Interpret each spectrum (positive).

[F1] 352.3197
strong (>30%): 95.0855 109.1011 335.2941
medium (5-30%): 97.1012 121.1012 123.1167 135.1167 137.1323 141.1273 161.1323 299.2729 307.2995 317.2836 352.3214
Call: Ion formula C22H42NO2+; adduct and structure open. RT = 20.3 min.
Peak assignments: 352.3214 C22H42NO2+ precursor; 335.2941 C22H39O2+ loss of NH3; 317.2836 C22H37O+ loss of H2O + NH3; 307.2995 C21H39O+ loss of CH3NO; 299.2729 C22H35+ loss of 2 H2O + NH3; 161.1323 C12H17+; 141.1273 C9H17O+; 137.1323 C10H17+; 135.1167 C10H15+; 123.1167 C9H15+; 121.1012 C9H13+; 109.1011 C8H13+; 97.1012 C7H13+; 95.0855 C7H11+

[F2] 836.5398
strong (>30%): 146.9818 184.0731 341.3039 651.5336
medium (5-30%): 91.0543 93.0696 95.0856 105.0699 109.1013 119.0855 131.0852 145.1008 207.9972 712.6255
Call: Ion C46H79NO10P+, likely [M+H]+ of C46H78NO10P; structure open. Likely class: Glycerophospholipids. RT = 64.9 min.
Peak assignments: 341.3039 C21H41O3+; 184.0731 C5H15NO4P+; 145.1008 C11H13+; 131.0852 C10H11+; 119.0855 C9H11+; 109.1013 C8H13+; 105.0699 C8H9+; 95.0856 C7H11+; 93.0696 C7H9+; 91.0543 C7H7+

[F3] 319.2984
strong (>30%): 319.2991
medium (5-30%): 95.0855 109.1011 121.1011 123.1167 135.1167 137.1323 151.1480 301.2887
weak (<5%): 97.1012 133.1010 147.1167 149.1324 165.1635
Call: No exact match. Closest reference: FA 18:2 ([M+H-H2O]+ 263.2369), shifted by +56.0626 (+C4H8). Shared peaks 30, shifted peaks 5. Ion formula C22H39O+. Probably C4H8 more (longer chain); the site is not known. RT = 30.9 min.
Peak assignments: 319.2991 C22H39O+ precursor; 301.2887 C22H37+ loss of H2O; 165.1635 C12H21+; 151.1480 C11H19+; 149.1324 C11H17+; 147.1167 C11H15+; 137.1323 C10H17+; 135.1167 C10H15+; 133.1010 C10H13+; 123.1167 C9H15+; 121.1011 C9H13+; 109.1011 C8H13+; 97.1012 C7H13+; 95.0855 C7H11+

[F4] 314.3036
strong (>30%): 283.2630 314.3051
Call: Ion formula C19H40NO2+; adduct and structure open. RT = 23.2 min.
Peak assignments: 314.3051 C19H40NO2+ precursor; 283.2630 C18H35O2+ loss of CH5N

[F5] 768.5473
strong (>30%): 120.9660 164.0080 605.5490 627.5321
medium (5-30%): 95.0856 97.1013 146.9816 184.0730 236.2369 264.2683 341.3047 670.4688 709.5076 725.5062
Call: Ion formula C41H80NNaO8P+; adduct and structure open. Likely class: Glycerophospholipids. RT = 59.1 min.
Peak assignments: 725.5062 C39H75NaO8P+ loss of C2H5N; 627.5321 C39H72NaO4+; 341.3047 C21H41O3+; 264.2683 C18H34N+; 236.2369 C16H30N+; 164.0080 C2H8NNaO4P+; 146.9816 C2H5NaO4P+; 97.1013 C7H13+; 95.0856 C7H11+

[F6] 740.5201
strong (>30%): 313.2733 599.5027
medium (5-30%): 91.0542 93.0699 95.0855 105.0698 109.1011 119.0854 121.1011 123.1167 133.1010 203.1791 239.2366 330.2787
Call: Lipid PE 36:4 (C41H74NO8P, [M+H]+); chains and positions are not fixed. RT = 53.4 min.
Peak assignments: 599.5027 C39H67O4+; 330.2787 C22H36NO+; 313.2733 C19H37O3+; 239.2366 C16H31O+; 203.1791 C15H23+; 133.1010 C10H13+; 123.1167 C9H15+; 121.1011 C9H13+; 119.0854 C9H11+; 109.1011 C8H13+; 105.0698 C8H9+; 95.0855 C7H11+; 93.0699 C7H9+; 91.0542 C7H7+

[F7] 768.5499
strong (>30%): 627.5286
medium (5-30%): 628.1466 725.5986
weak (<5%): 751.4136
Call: Ion formula C43H79NO8P+; adduct and structure open. RT = 74.9 min

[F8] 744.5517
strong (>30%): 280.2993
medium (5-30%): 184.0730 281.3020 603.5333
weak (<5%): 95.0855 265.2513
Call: Ion formula C41H79NO8P+; adduct and structure open. Likely class: Glycerophospholipids. RT = 55.6 min.
Peak assignments: 603.5333 C39H71O4+; 280.2993 C19H38N+; 265.2513 C18H33O+; 184.0730 C5H15NO4P+; 95.0855 C7H11+

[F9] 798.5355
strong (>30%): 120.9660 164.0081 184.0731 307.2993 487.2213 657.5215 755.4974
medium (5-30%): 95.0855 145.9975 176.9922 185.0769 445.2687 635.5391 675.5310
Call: Ion formula C45H78NNaO7P+; adduct and structure open. RT = 57.0 min.
Peak assignments: 755.4974 C43H73NaO7P+ loss of C2H5N; 487.2213 C25H37NaO6P+; 307.2993 C21H39O+; 176.9922 C3H7NaO5P+; 164.0081 C2H8NNaO4P+; 145.9975 C2H6NNaO3P+; 95.0855 C7H11+

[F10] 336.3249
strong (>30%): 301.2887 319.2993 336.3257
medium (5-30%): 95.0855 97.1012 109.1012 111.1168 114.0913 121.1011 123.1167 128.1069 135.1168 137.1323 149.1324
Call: Ion formula C22H42NO+; adduct and structure open. RT = 30.7 min.
Peak assignments: 336.3257 C22H42NO+ precursor; 319.2993 C22H39O+ loss of NH3; 301.2887 C22H37+ loss of H2O + NH3; 149.1324 C11H17+; 137.1323 C10H17+; 135.1168 C10H15+; 128.1069 C7H14NO+; 123.1167 C9H15+; 121.1011 C9H13+; 114.0913 C6H12NO+; 111.1168 C8H15+; 109.1012 C8H13+; 97.1012 C7H13+; 95.0855 C7H11+

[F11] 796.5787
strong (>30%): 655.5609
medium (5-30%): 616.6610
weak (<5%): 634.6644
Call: Level 3: PE 40:4 | C45H82NO8P | [M+H]+. Sum composition; the individual chains are not resolved. RT = 57.7 min

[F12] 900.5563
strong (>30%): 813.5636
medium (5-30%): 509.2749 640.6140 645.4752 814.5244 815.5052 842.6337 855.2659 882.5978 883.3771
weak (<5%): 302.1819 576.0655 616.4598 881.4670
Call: Lipid PI 38:6 (C47H79O13P, [M+NH4]+); chains and positions are not fixed. Another ion of the same compound would help confirm this. RT = 42.3 min.
Peak assignments: 815.5052 C43H76O12P+ loss of C4H7NO; 814.5244 C43H77NO11P+ loss of C4H6O2; 813.5636 C45H82O10P+ loss of C2HNO3; 509.2749 C27H41O9+

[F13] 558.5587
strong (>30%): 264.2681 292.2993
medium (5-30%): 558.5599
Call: Ion formula C38H72NO+; adduct and structure open. RT = 61.3 min.
Peak assignments: 558.5599 C38H72NO+ precursor; 292.2993 C20H38N+; 264.2681 C18H34N+

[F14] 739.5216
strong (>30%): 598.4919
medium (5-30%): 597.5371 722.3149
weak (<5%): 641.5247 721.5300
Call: No annotation. RT = 49.9 min

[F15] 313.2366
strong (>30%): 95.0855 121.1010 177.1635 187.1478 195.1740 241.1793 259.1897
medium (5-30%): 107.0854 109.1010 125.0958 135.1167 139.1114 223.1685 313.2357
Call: Best ion formula, uncertain: C18H33O4+. RT = 20.1 min.
Peak assignments: 313.2357 C18H33O4+ precursor; 259.1897 C14H27O4+ loss of C4H6; 241.1793 C14H25O3+ loss of C4H8O; 223.1685 C14H23O2+ loss of C4H10O2; 195.1740 C13H23O+; 177.1635 C13H21+; 139.1114 C9H15O+; 135.1167 C10H15+; 125.0958 C8H13O+; 121.1010 C9H13+; 109.1010 C8H13+; 107.0854 C8H11+; 95.0855 C7H11+
Structure candidates for C18H32O4 [M+H]+, most likely first: 1,6-dioxacycloicosane-7,20-dione, O=C1CCCCCCCCCCCCC(=O)OCCCCO1 (38%); not listed (62%)

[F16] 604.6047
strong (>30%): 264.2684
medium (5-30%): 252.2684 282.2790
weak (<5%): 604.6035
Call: Ion C40H78NO2+, likely [M+H-H2O]+ of C40H79NO3; structure open. RT = 60.9 min.
Peak assignments: 604.6035 C40H78NO2+ precursor; 282.2790 C18H36NO+; 264.2684 C18H34N+; 252.2684 C17H34N+

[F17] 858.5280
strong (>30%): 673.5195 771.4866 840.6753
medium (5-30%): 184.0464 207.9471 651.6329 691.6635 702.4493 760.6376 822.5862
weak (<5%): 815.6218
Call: Lipid: PS 42:9 (C48H76NO10P, [M+H]+). RT = 32.0 min.
Peak assignments: 771.4866 C44H70NO8P+•; 702.4493 C40H65NO7P+; 673.5195 C45H69O4+

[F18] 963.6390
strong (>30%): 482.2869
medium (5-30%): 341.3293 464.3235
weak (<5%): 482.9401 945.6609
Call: Ion formula C46H97N2O14P2+; adduct and structure open. Another ion of the same compound would help confirm this. RT = 23.4 min.
Peak assignments: 482.2869 C22H45NO8P+

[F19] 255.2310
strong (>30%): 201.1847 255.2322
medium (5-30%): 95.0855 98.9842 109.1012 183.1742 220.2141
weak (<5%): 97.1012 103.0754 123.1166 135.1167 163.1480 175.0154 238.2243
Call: Ion formula C16H31O2+; adduct and structure open. RT = 20.3 min.
Peak assignments: 255.2322 C16H31O2+ precursor; 201.1847 C12H25O2+ loss of C4H6; 183.1742 C12H23O+ loss of C4H8O; 135.1167 C10H15+; 123.1166 C9H15+; 109.1012 C8H13+; 103.0754 C5H11O2+; 97.1012 C7H13+; 95.0855 C7H11+

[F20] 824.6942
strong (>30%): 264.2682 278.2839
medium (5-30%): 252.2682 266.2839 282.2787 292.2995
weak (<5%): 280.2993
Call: HexCer 43:2;O2, C49H93NO8, [M+H]+; hexosylceramide by its class-specific fragments. Sum composition; the individual chains are not resolved. RT = 63.6 min.
Peak assignments: 292.2995 C20H38N+; 282.2787 C18H36NO+; 280.2993 C19H38N+; 278.2839 C19H36N+; 266.2839 C18H36N+; 264.2682 C18H34N+; 252.2682 C17H34N+

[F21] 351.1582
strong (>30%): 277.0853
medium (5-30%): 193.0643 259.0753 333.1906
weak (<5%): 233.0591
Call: The ion is best explained as C22H23O4+. RT = 12.3 min.
Peak assignments: 277.0853 C18H13O3+ loss of C4H10O; 233.0591 C16H9O2+; 193.0643 C14H9O+

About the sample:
Organism: Mus musculus
Mass spectrometer: LTQ Orbitrap Velos
Preparation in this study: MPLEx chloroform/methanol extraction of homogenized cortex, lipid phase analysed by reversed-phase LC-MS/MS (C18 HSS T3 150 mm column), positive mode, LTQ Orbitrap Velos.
Sample metadata: method: LC-MS/MS lipidomics, positive mode, C18 150 mm; strain: C57BL/6J; extract: MPLEx chloroform/methanol, lipid phase; material: brain cortex; time: 4 days; treatment: mock (PBS)
Title: Mouse cortex lipidome response to West Nile Virus
MassIVE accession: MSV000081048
